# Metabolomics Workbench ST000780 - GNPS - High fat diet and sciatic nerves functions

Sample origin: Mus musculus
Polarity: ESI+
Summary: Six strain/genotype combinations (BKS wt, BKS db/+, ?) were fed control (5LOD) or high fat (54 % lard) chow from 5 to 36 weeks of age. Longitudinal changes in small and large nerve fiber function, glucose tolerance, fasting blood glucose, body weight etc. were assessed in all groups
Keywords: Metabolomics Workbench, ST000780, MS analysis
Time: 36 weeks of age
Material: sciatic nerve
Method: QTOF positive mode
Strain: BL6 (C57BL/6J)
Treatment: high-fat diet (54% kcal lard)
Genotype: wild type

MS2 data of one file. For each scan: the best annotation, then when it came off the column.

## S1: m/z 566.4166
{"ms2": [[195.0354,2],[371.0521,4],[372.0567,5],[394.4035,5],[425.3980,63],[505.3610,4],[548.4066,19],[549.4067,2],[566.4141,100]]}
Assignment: [M+H]+ of LPE 24:0, C29H60NO7P (rule-based lipid annotation). Retention time: 5.4 min.
Assigned peaks: 394.4035 C26H52NO+; 425.3980 C27H53O3+; 548.4066 C29H59NO6P+; 566.4141 C29H61NO7P+ (precursor)

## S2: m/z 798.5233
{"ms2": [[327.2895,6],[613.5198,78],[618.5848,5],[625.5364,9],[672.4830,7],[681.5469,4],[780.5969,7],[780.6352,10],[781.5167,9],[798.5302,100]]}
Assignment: Fragments are those of a phosphatidylserine. Mass fits PS 37:4, C43H76NO10P, as [M+H]+. Retention time: 5.7 min.
Assigned peaks: 327.2895 C20H39O3+; 613.5198 C40H69O4+; 618.5848 C40H76NO3+; 798.5302 C43H77NO10P+ (precursor)

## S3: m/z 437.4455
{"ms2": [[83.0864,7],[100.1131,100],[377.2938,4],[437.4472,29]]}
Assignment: Likely formula C28H56N2O ([M+H]+, ion C28H57N2O+). Retention time: 4.6 min.
Assigned peaks: 83.0864 C6H11+; 100.1131 C6H14N+; 437.4472 C28H57N2O+ (precursor)

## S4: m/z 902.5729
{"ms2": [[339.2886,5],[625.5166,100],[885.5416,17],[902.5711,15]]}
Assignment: Likely formula C47H81O13P ([M+NH4]+, ion C47H85NO13P+). Retention time: 5.4 min.
Assigned peaks: 339.2886 C21H39O3+; 902.5711 C47H85NO13P+ (precursor)

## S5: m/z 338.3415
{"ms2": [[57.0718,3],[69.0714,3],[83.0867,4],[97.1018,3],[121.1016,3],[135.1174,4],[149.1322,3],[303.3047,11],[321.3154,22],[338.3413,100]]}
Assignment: Ion formula C22H44NO+; adduct and structure open. Class: Fatty Acyls. Retention time: 4.5 min.
Assigned peaks: 83.0867 C6H11+; 97.1018 C7H13+; 121.1016 C9H13+; 135.1174 C10H15+; 149.1322 C11H17+; 303.3047 C22H39+; 321.3154 C22H41O+; 338.3413 C22H44NO+ (precursor)

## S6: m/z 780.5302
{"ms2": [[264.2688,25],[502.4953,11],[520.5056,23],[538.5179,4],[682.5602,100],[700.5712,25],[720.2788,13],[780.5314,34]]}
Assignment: Likely formula C40H77NO11S ([M+H]+, ion C40H78NO11S+). Class: Sphingolipids. Retention time: 5.0 min.
Assigned peaks: 264.2688 C18H34N+; 682.5602 C40H76NO7+; 700.5712 C40H78NO8+; 780.5314 C40H78NO11S+ (precursor)

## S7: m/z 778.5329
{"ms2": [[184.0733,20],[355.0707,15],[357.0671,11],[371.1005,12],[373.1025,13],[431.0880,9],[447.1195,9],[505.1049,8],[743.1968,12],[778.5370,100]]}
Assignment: [M+H]+ of PC 36:6, C44H76NO8P (rule-based lipid annotation). Retention time: 5.5 min.
Assigned peaks: 184.0733 C5H15NO4P+; 778.5370 C44H77NO8P+ (precursor)

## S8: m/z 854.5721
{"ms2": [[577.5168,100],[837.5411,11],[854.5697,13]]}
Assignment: Likely formula C43H81O13P ([M+NH4]+, ion C43H85NO13P+). Class: Glycerophospholipids. Retention time: 5.7 min.

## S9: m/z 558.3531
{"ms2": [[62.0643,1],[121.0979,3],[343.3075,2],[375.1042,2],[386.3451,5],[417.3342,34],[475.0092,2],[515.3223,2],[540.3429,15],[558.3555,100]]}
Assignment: Level 3: LPE 24:4 | C29H52NO7P | [M+H]+. The chain is known only by its carbons and double bonds. Retention time: 2.7 min.
Assigned peaks: 386.3451 C26H44NO+; 417.3342 C27H45O3+; 540.3429 C29H51NO6P+; 558.3555 C29H53NO7P+ (precursor)

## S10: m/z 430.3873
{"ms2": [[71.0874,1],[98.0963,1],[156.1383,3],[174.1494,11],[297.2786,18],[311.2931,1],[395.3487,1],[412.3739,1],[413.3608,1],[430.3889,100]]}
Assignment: Likely formula C25H51NO4 ([M+H]+, ion C25H52NO4+). Class: Fatty Acyls. Retention time: 4.3 min.
Assigned peaks: 98.0963 C6H12N+; 156.1383 C9H18NO+; 174.1494 C9H20NO2+; 297.2786 C19H37O2+; 311.2931 C20H39O2+; 413.3608 C25H49O4+; 430.3889 C25H52NO4+ (precursor)
Chance of each structure for C25H51NO4 [M+H]+: CCCCCCCCCCCCCCCC(=O)OC(C)CN(CC(C)O)CC(C)O (in silico), p=0.17; not listed, p=0.83

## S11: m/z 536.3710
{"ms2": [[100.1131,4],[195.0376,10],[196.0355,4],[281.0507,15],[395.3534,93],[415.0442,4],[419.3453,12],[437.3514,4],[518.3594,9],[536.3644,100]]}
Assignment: Lipid: LPE 22:1 (C27H54NO7P, [M+H]+). The chain is known only by its carbons and double bonds. Retention time: 3.6 min.
Assigned peaks: 100.1131 C6H14N+; 395.3534 C25H47O3+; 518.3594 C27H53NO6P+

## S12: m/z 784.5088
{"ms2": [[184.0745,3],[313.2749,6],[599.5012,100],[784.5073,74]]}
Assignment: Lipid: PS 36:4 (C42H74NO10P, [M+H]+). Retention time: 5.3 min.
Assigned peaks: 313.2749 C19H37O3+; 784.5073 C42H75NO10P+ (precursor)

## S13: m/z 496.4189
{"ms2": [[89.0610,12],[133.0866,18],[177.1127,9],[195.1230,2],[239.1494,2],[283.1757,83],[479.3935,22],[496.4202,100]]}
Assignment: Likely formula C26H54O7 ([M+NH4]+, ion C26H58NO7+). Class: Organooxygen compounds. Retention time: 2.6 min.
Assigned peaks: 283.1757 C12H27O7+; 479.3935 C26H55O7+; 496.4202 C26H58NO7+ (precursor)
Chance of each structure for C26H54O7 [M+NH4]+: 3,6,9,12,15,18-Hexaoxadotriacontan-1-ol, CCCCCCCCCCCCCCOCCOCCOCCOCCOCCOCCO, p=0.30; CCCCCCCCCCCCC(C)OCCOCCOCCOCCOCCOCCO (in silico), p=0.07; not listed, p=0.63

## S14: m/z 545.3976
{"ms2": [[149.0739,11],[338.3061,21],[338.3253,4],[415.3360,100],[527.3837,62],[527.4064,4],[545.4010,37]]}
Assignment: Likely formula C29H56N2O5S ([M+H]+, ion C29H57N2O5S+). Class: Fatty Acyls. Retention time: 4.2 min.
Assigned peaks: 149.0739 C5H13N2OS+; 338.3061 C21H40NO2+; 545.4010 C29H57N2O5S+ (precursor)
Chance of each structure for C29H56N2O5S [M+H]+: CCCCCCCCCCCCCCCCCC(=O)SCCNC(=O)CCNC(=O)C(O)C(C)(C)CO (in silico), p=0.17; not listed, p=0.83

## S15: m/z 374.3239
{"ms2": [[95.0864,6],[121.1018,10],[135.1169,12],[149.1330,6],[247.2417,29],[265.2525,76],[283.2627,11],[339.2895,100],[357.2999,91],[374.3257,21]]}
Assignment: [M+NH4]+ of MG 18:1, C21H40O4. Retention time: 3.0 min.
Assigned peaks: 95.0864 C7H11+; 121.1018 C9H13+; 135.1169 C10H15+; 149.1330 C11H17+; 247.2417 C18H31+; 265.2525 C18H33O+; 283.2627 C18H35O2+; 339.2895 C21H39O3+; 357.2999 C21H41O4+; 374.3257 C21H44NO4+ (precursor)

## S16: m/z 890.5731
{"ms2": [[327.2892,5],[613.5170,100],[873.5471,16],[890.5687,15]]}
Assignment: Likely formula C46H81O13P ([M+NH4]+, ion C46H85NO13P+). Class: Glycerophospholipids. Retention time: 5.6 min.
Assigned peaks: 327.2892 C20H39O3+; 873.5471 C46H82O13P+; 890.5687 C46H85NO13P+ (precursor)

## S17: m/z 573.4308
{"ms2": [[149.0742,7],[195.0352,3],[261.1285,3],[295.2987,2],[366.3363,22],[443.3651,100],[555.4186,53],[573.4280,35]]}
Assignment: Likely formula C31H60N2O5S ([M+H]+, ion C31H61N2O5S+). Class: Fatty Acyls. Retention time: 5.0 min.
Assigned peaks: 149.0742 C5H13N2OS+; 366.3363 C23H44NO2+; 555.4186 C31H59N2O4S+; 573.4280 C31H61N2O5S+ (precursor)
Chance of each structure for C31H60N2O5S [M+H]+: CCCCCCCCCCCCCCCCCCCC(=O)SCCNC(=O)CCNC(=O)C(O)C(C)(C)CO (in silico), p=0.21; not listed, p=0.79

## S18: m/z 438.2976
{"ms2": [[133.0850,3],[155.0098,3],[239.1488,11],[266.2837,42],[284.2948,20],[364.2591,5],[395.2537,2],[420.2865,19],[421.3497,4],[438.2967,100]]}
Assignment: [M+H]+ of C21H44NO6P. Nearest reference: LPE O-16:1; the fit is partial. The chain is known only by its carbons and double bonds. Retention time: 2.1 min.
Assigned peaks: 155.0098 C3H8O5P+; 266.2837 C18H36N+; 284.2948 C18H38NO+; 420.2865 C21H43NO5P+; 438.2967 C21H45NO6P+ (precursor)

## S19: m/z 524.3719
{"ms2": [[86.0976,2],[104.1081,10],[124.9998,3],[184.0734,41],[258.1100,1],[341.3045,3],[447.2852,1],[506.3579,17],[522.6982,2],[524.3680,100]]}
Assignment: Fragments are those of a lysophosphatidylcholine. Mass fits LPC 18:0, C26H54NO7P, as [M+H]+. Retention time: 2.5 min.
Assigned peaks: 86.0976 C5H12N+; 104.1081 C5H14NO+; 124.9998 C2H6O4P+; 184.0734 C5H15NO4P+; 341.3045 C21H41O3+; 506.3579 C26H53NO6P+; 524.3680 C26H55NO7P+ (precursor)

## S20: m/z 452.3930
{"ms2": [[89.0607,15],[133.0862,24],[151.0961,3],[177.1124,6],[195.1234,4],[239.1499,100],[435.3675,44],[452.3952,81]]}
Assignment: Likely formula C24H50O6 ([M+NH4]+, ion C24H54NO6+). Class: Organooxygen compounds. Retention time: 2.7 min.
Assigned peaks: 239.1499 C10H23O6+; 435.3675 C24H51O6+; 452.3952 C24H54NO6+ (precursor)
Chance of each structure for C24H50O6 [M+NH4]+: CCCCCCCCCCCCCCOCCOCCOCCOCCOCCO, p=0.43; CCCCCCCCCCCCC(C)OCCOCCOCCOCCOCCO (in silico), p=0.05; not listed, p=0.52

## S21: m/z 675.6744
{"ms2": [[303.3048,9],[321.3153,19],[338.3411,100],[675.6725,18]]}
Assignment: Ion formula C44H87N2O2+; adduct and structure open. Class: Fatty Acyls. Retention time: 4.6 min.
Assigned peaks: 303.3048 C22H39+; 321.3153 C22H41O+; 338.3411 C22H44NO+; 675.6725 C44H87N2O2+ (precursor)

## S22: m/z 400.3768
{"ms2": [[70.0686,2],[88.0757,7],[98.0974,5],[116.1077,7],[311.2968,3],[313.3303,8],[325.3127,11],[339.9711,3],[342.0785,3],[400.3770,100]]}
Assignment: Ion formula C24H50NO3+; adduct and structure open. Retention time: 4.5 min.
Assigned peaks: 88.0757 C4H10NO+; 98.0974 C6H12N+; 116.1077 C6H14NO+; 311.2968 C20H39O2+; 325.3127 C21H41O2+; 400.3770 C24H50NO3+ (precursor)

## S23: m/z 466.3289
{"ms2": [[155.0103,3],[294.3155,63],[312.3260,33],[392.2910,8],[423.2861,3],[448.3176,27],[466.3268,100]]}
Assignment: Likely formula C23H48NO6P ([M+H]+, ion C23H49NO6P+). Class: Glycerophospholipids. Retention time: 3.0 min.
Assigned peaks: 155.0103 C3H8O5P+; 294.3155 C20H40N+; 312.3260 C20H42NO+; 392.2910 C20H43NO4P+; 423.2861 C21H44O6P+; 448.3176 C23H47NO5P+; 466.3268 C23H49NO6P+ (precursor)

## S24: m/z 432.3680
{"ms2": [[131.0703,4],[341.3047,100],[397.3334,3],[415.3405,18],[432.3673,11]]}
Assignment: Likely formula C24H46O5 ([M+NH4]+, ion C24H50NO5+). Retention time: 4.4 min.
Assigned peaks: 131.0703 C6H11O3+; 341.3047 C21H41O3+; 415.3405 C24H47O5+; 432.3673 C24H50NO5+ (precursor)

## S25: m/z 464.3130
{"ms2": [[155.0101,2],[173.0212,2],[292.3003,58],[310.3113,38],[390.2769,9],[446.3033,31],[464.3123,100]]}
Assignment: Ion formula C23H47NO6P+; adduct and structure open. Class: Glycerophospholipids. Retention time: 2.3 min.
Assigned peaks: 292.3003 C20H38N+; 310.3113 C20H40NO+; 390.2769 C20H41NO4P+; 446.3033 C23H45NO5P+; 464.3123 C23H47NO6P+ (precursor)

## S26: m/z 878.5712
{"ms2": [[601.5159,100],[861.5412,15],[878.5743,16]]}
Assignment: Likely formula C45H81O13P ([M+NH4]+, ion C45H85NO13P+). Class: Glycerophospholipids. Retention time: 5.4 min.

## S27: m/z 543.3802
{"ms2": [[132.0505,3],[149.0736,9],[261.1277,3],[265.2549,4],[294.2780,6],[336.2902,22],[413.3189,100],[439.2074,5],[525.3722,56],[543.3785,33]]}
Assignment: Likely formula C29H54N2O5S ([M+H]+, ion C29H55N2O5S+). Retention time: 3.4 min.
Assigned peaks: 149.0736 C5H13N2OS+; 265.2549 C18H33O+; 294.2780 C19H36NO+; 336.2902 C21H38NO2+; 525.3722 C29H53N2O4S+; 543.3785 C29H55N2O5S+ (precursor)
Chance of each structure for C29H54N2O5S [M+H]+: CCCCCCCCC=CCCCCCCCC(=O)SCCNC(=O)CCNC(=O)C(O)C(C)(C)CO (in silico), p=0.17; not listed, p=0.83

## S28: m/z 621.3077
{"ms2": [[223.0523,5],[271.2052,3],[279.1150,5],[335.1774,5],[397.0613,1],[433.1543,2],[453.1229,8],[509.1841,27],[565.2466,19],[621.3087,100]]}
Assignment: Likely formula C33H50O7P2 ([M+H]+, ion C33H51O7P2+). Class: Benzene and substituted derivatives. Retention time: 5.0 min.
Assigned peaks: 223.0523 C11H12O3P+; 271.2052 C19H27O+; 397.0613 C17H19O7P2+; 433.1543 C19H31O7P2+; 453.1229 C21H27O7P2+; 509.1841 C25H35O7P2+; 565.2466 C29H43O7P2+; 621.3087 C33H51O7P2+ (precursor)
Chance of each structure for C33H50O7P2 [M+H]+: CC(C)(C)c1ccc(OP2OCC3(CO2)COP(=O)(Oc2ccc(C(C)(C)C)cc2C(C)(C)C)OC3)c(C(C)(C)C)c1, p=0.30; CC(C)(C)c1ccc(OP2(=O)OCC3(CO2)COP(=O)(c2ccc(C(C)(C)C)cc2C(C)(C)C)OC3)c(C(C)(C)C)c1 (in silico), p=0.04; not listed, p=0.66

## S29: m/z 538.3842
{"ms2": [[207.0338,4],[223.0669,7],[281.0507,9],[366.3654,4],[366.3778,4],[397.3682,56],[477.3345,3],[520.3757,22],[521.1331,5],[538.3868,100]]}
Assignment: Fragments are those of a lysophosphatidylethanolamine. Mass fits LPE 22:0, C27H56NO7P, as [M+H]+. Branching and the place of the chain on the backbone are not determined. Retention time: 4.5 min.
Assigned peaks: 397.3682 C25H49O3+; 477.3345 C25H50O6P+; 520.3757 C27H55NO6P+; 538.3868 C27H57NO7P+ (precursor)

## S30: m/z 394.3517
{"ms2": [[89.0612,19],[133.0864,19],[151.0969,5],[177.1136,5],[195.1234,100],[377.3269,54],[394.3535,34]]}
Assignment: Likely formula C21H44O5 ([M+NH4]+, ion C21H48NO5+). Class: Organooxygen compounds. Retention time: 2.3 min.
Assigned peaks: 151.0969 C6H15O4+; 195.1234 C8H19O5+; 377.3269 C21H45O5+; 394.3535 C21H48NO5+ (precursor)
Chance of each structure for C21H44O5 [M+NH4]+: 2-[2-[2-(2-tridecoxyethoxy)ethoxy]ethoxy]ethanol, CCCCCCCCCCCCCOCCOCCOCCOCCO, p=0.26; 2-[2-[2-[2-(11-methyldodecoxy)ethoxy]ethoxy]ethoxy]ethanol, CC(C)CCCCCCCCCCOCCOCCOCCOCCO, p=0.03; not listed, p=0.71

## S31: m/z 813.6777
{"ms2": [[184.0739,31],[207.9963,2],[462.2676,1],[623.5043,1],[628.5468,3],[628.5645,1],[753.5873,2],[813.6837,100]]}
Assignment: Lipid: SM 42:2;O2 (C47H93N2O6P, [M+H]+). Retention time: 5.1 min.
Assigned peaks: 184.0739 C5H15NO4P+; 628.5468 C37H75NO4P+; 813.6837 C47H94N2O6P+ (precursor)

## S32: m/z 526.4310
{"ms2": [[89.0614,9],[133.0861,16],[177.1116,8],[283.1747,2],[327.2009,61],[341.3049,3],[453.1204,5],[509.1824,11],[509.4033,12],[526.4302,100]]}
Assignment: Likely formula C27H56O8 ([M+NH4]+, ion C27H60NO8+). Class: Organooxygen compounds. Retention time: 2.1 min.
Assigned peaks: 327.2009 C14H31O8+; 509.4033 C27H57O8+; 526.4302 C27H60NO8+ (precursor)
